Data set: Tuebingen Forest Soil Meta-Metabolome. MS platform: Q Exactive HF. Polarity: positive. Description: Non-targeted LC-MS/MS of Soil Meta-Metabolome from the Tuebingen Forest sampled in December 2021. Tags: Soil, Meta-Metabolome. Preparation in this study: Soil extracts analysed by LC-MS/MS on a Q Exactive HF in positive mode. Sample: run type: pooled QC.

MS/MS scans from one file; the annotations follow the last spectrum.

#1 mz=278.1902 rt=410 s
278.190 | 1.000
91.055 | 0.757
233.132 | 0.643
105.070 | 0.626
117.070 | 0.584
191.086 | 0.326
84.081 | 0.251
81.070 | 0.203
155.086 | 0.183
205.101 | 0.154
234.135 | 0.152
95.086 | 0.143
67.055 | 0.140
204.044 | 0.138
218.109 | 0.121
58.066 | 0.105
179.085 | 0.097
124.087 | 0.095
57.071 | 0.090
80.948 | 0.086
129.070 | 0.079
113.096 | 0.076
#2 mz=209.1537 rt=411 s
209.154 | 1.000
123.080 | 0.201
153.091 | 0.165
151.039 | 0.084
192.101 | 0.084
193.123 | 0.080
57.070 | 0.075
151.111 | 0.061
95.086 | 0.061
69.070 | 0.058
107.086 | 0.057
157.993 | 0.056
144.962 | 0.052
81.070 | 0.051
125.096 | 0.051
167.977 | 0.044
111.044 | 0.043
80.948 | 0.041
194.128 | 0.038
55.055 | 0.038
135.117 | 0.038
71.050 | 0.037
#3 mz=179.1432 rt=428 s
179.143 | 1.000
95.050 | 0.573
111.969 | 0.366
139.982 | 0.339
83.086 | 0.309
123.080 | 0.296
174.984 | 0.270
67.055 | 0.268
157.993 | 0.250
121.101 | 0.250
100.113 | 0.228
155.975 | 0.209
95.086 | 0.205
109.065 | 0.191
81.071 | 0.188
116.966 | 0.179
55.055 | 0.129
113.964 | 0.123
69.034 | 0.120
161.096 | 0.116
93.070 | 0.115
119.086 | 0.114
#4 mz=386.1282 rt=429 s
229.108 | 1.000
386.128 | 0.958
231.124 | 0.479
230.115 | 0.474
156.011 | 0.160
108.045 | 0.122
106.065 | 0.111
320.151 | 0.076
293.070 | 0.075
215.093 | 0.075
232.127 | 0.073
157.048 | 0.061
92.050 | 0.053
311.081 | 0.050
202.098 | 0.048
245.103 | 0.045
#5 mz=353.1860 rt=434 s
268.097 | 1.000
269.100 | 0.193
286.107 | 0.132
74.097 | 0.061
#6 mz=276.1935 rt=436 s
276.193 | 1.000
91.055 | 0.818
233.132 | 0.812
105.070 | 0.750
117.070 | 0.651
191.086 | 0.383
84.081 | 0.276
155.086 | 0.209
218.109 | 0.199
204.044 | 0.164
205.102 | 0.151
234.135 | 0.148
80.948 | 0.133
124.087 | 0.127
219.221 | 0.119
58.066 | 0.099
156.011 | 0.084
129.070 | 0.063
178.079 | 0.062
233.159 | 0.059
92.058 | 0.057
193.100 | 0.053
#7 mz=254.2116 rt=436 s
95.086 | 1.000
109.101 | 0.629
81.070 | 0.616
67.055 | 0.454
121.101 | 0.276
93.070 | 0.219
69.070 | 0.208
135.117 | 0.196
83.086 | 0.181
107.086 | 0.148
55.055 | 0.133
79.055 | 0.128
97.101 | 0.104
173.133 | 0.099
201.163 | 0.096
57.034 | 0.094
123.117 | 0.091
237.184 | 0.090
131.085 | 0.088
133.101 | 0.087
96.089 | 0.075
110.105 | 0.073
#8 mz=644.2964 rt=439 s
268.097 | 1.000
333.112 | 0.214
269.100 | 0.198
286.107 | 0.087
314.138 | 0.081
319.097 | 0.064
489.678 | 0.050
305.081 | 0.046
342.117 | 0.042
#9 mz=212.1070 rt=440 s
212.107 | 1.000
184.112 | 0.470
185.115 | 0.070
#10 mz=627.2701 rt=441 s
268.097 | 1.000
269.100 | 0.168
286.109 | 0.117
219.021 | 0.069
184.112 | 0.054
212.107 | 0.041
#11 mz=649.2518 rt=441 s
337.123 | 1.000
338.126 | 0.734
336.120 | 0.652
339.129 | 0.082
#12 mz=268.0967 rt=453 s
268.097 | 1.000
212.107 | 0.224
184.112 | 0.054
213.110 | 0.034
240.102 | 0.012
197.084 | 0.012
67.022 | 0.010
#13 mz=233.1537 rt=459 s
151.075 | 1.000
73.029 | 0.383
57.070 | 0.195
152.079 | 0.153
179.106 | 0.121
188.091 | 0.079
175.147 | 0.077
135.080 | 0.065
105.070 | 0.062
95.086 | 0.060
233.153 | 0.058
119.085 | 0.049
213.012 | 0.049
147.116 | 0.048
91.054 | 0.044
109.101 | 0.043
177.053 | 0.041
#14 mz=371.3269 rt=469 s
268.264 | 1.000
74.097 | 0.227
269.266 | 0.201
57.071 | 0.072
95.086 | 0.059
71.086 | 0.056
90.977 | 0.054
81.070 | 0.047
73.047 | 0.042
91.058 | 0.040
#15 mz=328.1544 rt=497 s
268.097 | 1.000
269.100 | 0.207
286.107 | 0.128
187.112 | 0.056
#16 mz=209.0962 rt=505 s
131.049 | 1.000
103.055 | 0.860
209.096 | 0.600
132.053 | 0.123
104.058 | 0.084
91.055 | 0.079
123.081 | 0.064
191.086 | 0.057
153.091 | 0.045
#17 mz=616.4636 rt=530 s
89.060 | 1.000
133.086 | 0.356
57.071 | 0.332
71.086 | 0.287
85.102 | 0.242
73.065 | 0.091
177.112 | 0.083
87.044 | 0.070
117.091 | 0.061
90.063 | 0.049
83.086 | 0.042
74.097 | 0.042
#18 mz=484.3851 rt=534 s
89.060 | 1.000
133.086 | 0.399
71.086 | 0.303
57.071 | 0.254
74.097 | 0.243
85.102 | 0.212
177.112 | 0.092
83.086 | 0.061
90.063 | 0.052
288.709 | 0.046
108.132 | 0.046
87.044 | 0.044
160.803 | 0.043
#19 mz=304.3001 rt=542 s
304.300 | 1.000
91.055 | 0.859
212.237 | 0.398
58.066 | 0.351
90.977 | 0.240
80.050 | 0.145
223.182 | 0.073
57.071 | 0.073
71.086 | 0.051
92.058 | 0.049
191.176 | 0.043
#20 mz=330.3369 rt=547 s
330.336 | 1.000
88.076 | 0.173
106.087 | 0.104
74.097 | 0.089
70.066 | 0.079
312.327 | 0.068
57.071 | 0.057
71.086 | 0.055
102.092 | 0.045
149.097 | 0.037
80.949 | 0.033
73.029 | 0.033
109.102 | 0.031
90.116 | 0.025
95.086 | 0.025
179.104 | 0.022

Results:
1 (278.1902): The ion is C20H24N+. Class: Dibenzocycloheptenes.
Peak formulas, by exact mass: 57.071 C4H9+ | 58.066 C3H8N+ | 67.055 C5H7+ | 81.070 C6H9+ | 84.081 C5H10N+ | 91.055 C7H7+ | 95.086 C7H11+ | 105.070 C8H9+ | 117.070 C9H9+ | 129.070 C10H9+ | 155.086 C12H11+ | 179.085 C14H11+ | 191.086 C15H11+ | 205.101 C16H13+ | 218.109 C17H14+• | 233.132 C18H17+ | 278.190 precursor
2 (209.1537): The ion is C13H21O2+.
Peak formulas, by exact mass: 55.055 C4H7+ | 57.070 C4H9+ | 69.070 C5H9+ | 71.050 C4H7O+ | 81.070 C6H9+ | 95.086 C7H11+ | 107.086 C8H11+ | 111.044 C6H7O2+ | 123.080 C8H11O+ | 125.096 C8H13O+ | 135.117 C10H15+ | 151.111 C10H15O+ | 153.091 C9H13O2+ | 193.123 C12H17O2+ | 209.154 precursor
Possible structures for C13H20O2 [M+H]+ (probability): CC(=O)C=CC12OC1(C)CCCC2(C)C 0.24 | prop-2-enyl 3,5,6-trimethylcyclohex-3-ene-1-carboxylate, C=CCOC(=O)C1CC(C)=CC(C)C1C 0.04 | none of these 0.72
3 (179.1432): The ion is C12H19O+.
Peak formulas, by exact mass: 55.055 C4H7+ | 67.055 C5H7+ | 69.034 C4H5O+ | 81.071 C6H9+ | 83.086 C6H11+ | 93.070 C7H9+ | 95.050 C6H7O+ | 95.086 C7H11+ | 109.065 C7H9O+ | 119.086 C9H11+ | 121.101 C9H13+ | 123.080 C8H11O+ | 179.143 precursor
4 (386.1282): Likely formula C18H19N5O3S ([M+H]+, ion C18H20N5O3S+). Class: Benzene and substituted derivatives.
Peak formulas, by exact mass: 92.050 C6H6N+ | 106.065 C7H8N+ | 108.045 C6H6NO+ | 156.011 C6H6NO2S+ | 202.098 C11H12N3O+ | 215.093 C11H11N4O+ | 229.108 C12H13N4O+ | 231.124 C12H15N4O+ | 245.103 C12H13N4O2+ | 293.070 C12H13N4O3S+ | 320.151 C18H18N5O+ | 386.128 precursor
Possible structures for C18H19N5O3S [M+H]+ (probability): Nc1ccc(S(=O)(=O)Nc2nc3ccccc3nc2N2CCOCC2)cc1 0.11 | none of these 0.89
5 (353.1860): Likely formula C21H24N2O3 ([M+H]+, ion C21H25N2O3+).
Peak formulas, by exact mass: 74.097 C4H12N+ | 268.097 C16H14NO3+
Possible structures for C21H24N2O3 [M+H]+ (probability): O=C(c1cc2cc3c4c(c2oc1=O)CCCN4CCC3)N1CCCCC1 0.40 | none of these 0.60
6 (276.1935): The ion is C15H27NNaO2+. Another ion of the same compound would help confirm this.
Peak formulas, by exact mass: 58.066 C3H8N+ | 84.081 C5H10N+ | 91.055 C7H7+ | 105.070 C8H9+ | 117.070 C9H9+ | 129.070 C10H9+ | 276.193 precursor
7 (254.2116): The ion is C15H28NO2+.
Peak formulas, by exact mass: 55.055 C4H7+ | 57.034 C3H5O+ | 67.055 C5H7+ | 69.070 C5H9+ | 79.055 C6H7+ | 81.070 C6H9+ | 83.086 C6H11+ | 93.070 C7H9+ | 95.086 C7H11+ | 97.101 C7H13+ | 107.086 C8H11+ | 109.101 C8H13+ | 121.101 C9H13+ | 123.117 C9H15+ | 131.085 C10H11+ | 133.101 C10H13+ | 135.117 C10H15+ | 173.133 C13H17+
8 (644.2964): The ion is C36H42N3O8+. Another ion of the same compound would help confirm this.
Peak formulas, by exact mass: 268.097 C16H14NO3+ | 286.107 C16H16NO4+ | 305.081 C19H13O4+ | 319.097 C20H15O4+ | 333.112 C21H17O4+
9 (212.1070): Likely formula C14H13NO ([M+H]+, ion C14H14NO+).
Peak formulas, by exact mass: 184.112 C13H14N+ | 212.107 precursor
10 (627.2701): The ion is C36H39N2O8+. Class: Coumarins and derivatives.
Peak formulas, by exact mass: 184.112 C13H14N+ | 212.107 C14H14NO+ | 268.097 C16H14NO3+ | 286.109 C16H16NO4+
Possible structures for C18H19NO4 [2M+H]+ (probability): Coumarin 314, CCOC(=O)c1cc2cc3c4c(c2oc1=O)CCCN4CCC3 0.30 | none of these 0.70
11 (649.2518): The ion is C36H38N2NaO8+. Another ion of the same compound would help confirm this.
Peak formulas, by exact mass: 336.120 C18H19NNaO4+ | 337.123 C24H17O2+ | 338.126 C19H18N2O4+•
12 (268.0967): The ion is C16H14NO3+. Class: Coumarins and derivatives.
Peak formulas, by exact mass: 184.112 C13H14N+ | 212.107 C14H14NO+ | 240.102 C15H14NO2+ | 268.097 precursor
13 (233.1537): The ion is C15H21O2+.
Peak formulas, by exact mass: 57.070 C4H9+ | 73.029 C3H5O2+ | 91.054 C7H7+ | 95.086 C7H11+ | 105.070 C8H9+ | 109.101 C8H13+ | 119.085 C9H11+ | 135.080 C9H11O+ | 147.116 C11H15+ | 151.075 C9H11O2+ | 179.106 C11H15O2+ | 233.153 precursor
14 (371.3269): The ion is C21H43N2O3+.
Peak formulas, by exact mass: 57.071 C4H9+ | 71.086 C5H11+ | 74.097 C4H12N+ | 81.070 C6H9+ | 95.086 C7H11+ | 268.264 C17H34NO+
15 (328.1544): Likely formula C19H21NO4 ([M+H]+, ion C19H22NO4+).
Peak formulas, by exact mass: 187.112 C13H15O+ | 268.097 C16H14NO3+ | 286.107 C16H16NO4+
Possible structures for C19H21NO4 [M+H]+ (probability): CC(C)OC(=O)c1cc2cc3c4c(c2oc1=O)CCCN4CCC3 0.46 | CCCOC(=O)c1cc2cc3c4c(c2oc1=O)CCCN4CCC3 (in silico) 0.03 | none of these 0.51
16 (209.0962): Likely formula C15H12O ([M+H]+, ion C15H13O+).
Peak formulas, by exact mass: 91.055 C7H7+ | 103.055 C8H7+ | 131.049 C9H7O+ | 191.086 C15H11+ | 209.096 precursor
Possible structures for C15H12O [M+H]+ (probability): Chalcone, O=C(C=Cc1ccccc1)c1ccccc1 0.09 | 3,3-diphenylprop-1-en-1-one, O=C=CC(c1ccccc1)c1ccccc1 0.08 | none of these 0.83
17 (616.4636): Likely formula C30H62O11 ([M+NH4]+, ion C30H66NO11+). Class: Organooxygen compounds.
Peak formulas, by exact mass: 57.071 C4H9+ | 71.086 C5H11+ | 73.065 C4H9O+ | 83.086 C6H11+ | 85.102 C6H13+ | 87.044 C4H7O2+ | 89.060 C4H9O2+ | 117.091 C6H13O2+ | 133.086 C6H13O3+ | 177.112 C8H17O4+
Possible structures for C30H62O11 [M+NH4]+ (probability): CCCCCCCCCCOCCOCCOCCOCCOCCOCCOCCOCCOCCOCCO 0.46 | none of these 0.54
18 (484.3851): The ion is C24H54NO8+. Class: Organooxygen compounds.
Peak formulas, by exact mass: 57.071 C4H9+ | 71.086 C5H11+ | 83.086 C6H11+ | 85.102 C6H13+ | 87.044 C4H7O2+ | 89.060 C4H9O2+ | 133.086 C6H13O3+ | 177.112 C8H17O4+
19 (304.3001): Benzododecinium, CCCCCCCCCCCC[N+](C)(C)Cc1ccccc1 or a close isomer (C21H38N, [M]+). Class: Benzene and substituted derivatives.
Peak formulas, by exact mass: 57.071 C4H9+ | 58.066 C3H8N+ | 71.086 C5H11+ | 80.050 C5H6N+ | 91.055 C7H7+ | 212.237 C14H30N+ | 304.300 precursor
Possible structures for C21H38N [M]+ (probability): Benzododecinium, CCCCCCCCCCCC[N+](C)(C)Cc1ccccc1 0.93 | none of these 0.07
20 (330.3369): The ion is C20H44NO2+. Class: Fatty Acyls.
Peak formulas, by exact mass: 57.071 C4H9+ | 71.086 C5H11+ | 73.029 C3H5O2+ | 95.086 C7H11+ | 109.102 C8H13+ | 312.327 C20H42NO+ | 330.336 precursor
